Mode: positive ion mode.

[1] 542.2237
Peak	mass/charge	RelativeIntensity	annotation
1	103.0547	7	C8H7+
2	120.0811	100	C8H10N+
3	131.0494	3
4	147.0442	2
5	149.0600	3
6	166.0865	49	C9H12NO2+
7	179.0706	2
What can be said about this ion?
Tentative composition C25H36NO12+. Confidence 0.63. Energy setting: 27.5.

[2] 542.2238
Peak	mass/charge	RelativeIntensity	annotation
1	55.0187	11	C3H3O+
2	69.0707	9	C5H9+
3	72.0452	24	C3H6NO+
4	73.0292	13	C3H5O2+
5	81.0342	21	C5H5O+
6	85.0654	9	C5H9O+
7	90.0556	32	C3H8NO2+
8	91.0549	13	C7H7+
9	98.0242	21	C4H4NO2+
10	109.0289	28	C6H5O2+
11	116.0346	16	C4H6NO3+
12	119.0497	13	C8H7O+
13	124.0759	26	C7H10NO+
14	127.0391	11	C6H7O3+
15	132.0658	10	C5H10NO3+
16	142.0864	21	C7H12NO2+
17	147.0443	49	C9H7O2+
18	179.0705	19	C10H11O3+
19	184.0972	36	C9H14NO3+
20	202.1076	100	C9H16NO4+
21	211.0965	11	C11H15O4+
22	220.1181	18	C9H18NO5+
23	230.1021	10	C10H16NO5+
24	234.0967	10
25	262.1284	13	C11H20NO6+
26	310.1276	9
27	328.1395	33	C15H22NO7+
28	364.1607	10	C15H26NO9+
Best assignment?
Ion C25H36NO12+, likely [M+H]+ of C25H35NO12; structure open. Confidence 0.92. Energy setting: 27.5.

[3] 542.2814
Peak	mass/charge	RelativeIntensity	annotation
1	57.0343	7	C3H5O+
2	69.0344	17	C4H5O+
3	71.0134	4
4	71.0500	40	C4H7O+
5	73.0292	4
6	81.0343	18	C5H5O+
7	83.0498	16	C5H7O+
8	85.0291	100	C4H5O2+
9	87.0083	23	C3H3O3+
10	97.0290	15	C5H5O2+
11	99.0446	8	C5H7O2+
12	103.0396	5	C4H7O3+
13	105.0187	33	C3H5O4+
14	109.0288	21	C6H5O2+
15	111.0444	16	C6H7O2+
16	127.0393	40	C6H7O3+
17	129.0551	17	C6H9O3+
18	145.0493	10	C6H9O4+
19	147.0652	10	C6H11O4+
20	164.0923	5	C6H14NO4+
21	189.0393	8	C7H9O6+
22	213.0395	7	C9H9O6+
23	231.0497	10	C9H11O7+
24	237.0757	9	C12H13O5+
25	249.0611	6	C9H13O8+
26	255.0864	5	C12H15O6+
27	341.0877	5
28	359.0987	4
Identity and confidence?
Ion C23H44NO13+, likely [M+NH4]+ of C23H40O13; structure open. Confidence 0.99. Energy setting: 27.5.

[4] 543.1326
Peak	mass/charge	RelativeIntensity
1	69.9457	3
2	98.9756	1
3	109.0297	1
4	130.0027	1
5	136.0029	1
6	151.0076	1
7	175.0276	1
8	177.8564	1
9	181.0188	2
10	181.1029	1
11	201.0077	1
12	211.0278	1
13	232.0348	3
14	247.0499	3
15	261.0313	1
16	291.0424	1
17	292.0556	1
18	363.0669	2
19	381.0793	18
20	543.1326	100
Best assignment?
Not annotated. Energy setting: 27.5.

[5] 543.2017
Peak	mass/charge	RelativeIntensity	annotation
1	161.0598	13	C10H9O2+
2	201.0908	6	C13H13O2+
3	211.0755	6	C14H11O2+
4	212.0831	6	C14H12O2+•
5	225.0911	14	C15H13O2+
6	243.1015	12	C15H15O3+
7	253.0860	5	C16H13O3+
8	271.0968	28	C16H15O4+
9	272.1037	5
10	433.1447	10	C29H21O4+
11	448.1704	8
12	449.1361	7
13	461.1379	6
14	462.1472	7	C30H22O5+•
15	464.1643	7	C30H24O5+•
16	465.1703	16	C30H25O5+ (C2H6O3 lost)
17	476.1627	9	C31H24O5+•
18	477.1315	5
19	479.1924	10
20	490.1774	7	C32H26O5+•
21	492.1570	10	C31H24O6+•
22	493.1648	32	C31H25O6+ (CH6O2 lost)
23	494.1732	12	C31H26O6+•
24	497.1968	22	C31H29O6+ (CH2O2 lost)
25	507.1809	41	C32H27O6+ (2 H2O lost)
26	510.1672	6	C31H26O7+•
27	525.1912	50	C32H29O7+ (H2O lost)
28	543.2010	100	C32H31O8+ (precursor)
What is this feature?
Ion formula C32H31O8+; adduct and structure open. Confidence 0.97. Energy setting: 27.5.

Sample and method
Species named by the depositors: Arundina graminifolia
Instrument: Q Exactive
Study: Reference metabolome of Arundina graminifolia, several tissues, redundant spectra removed
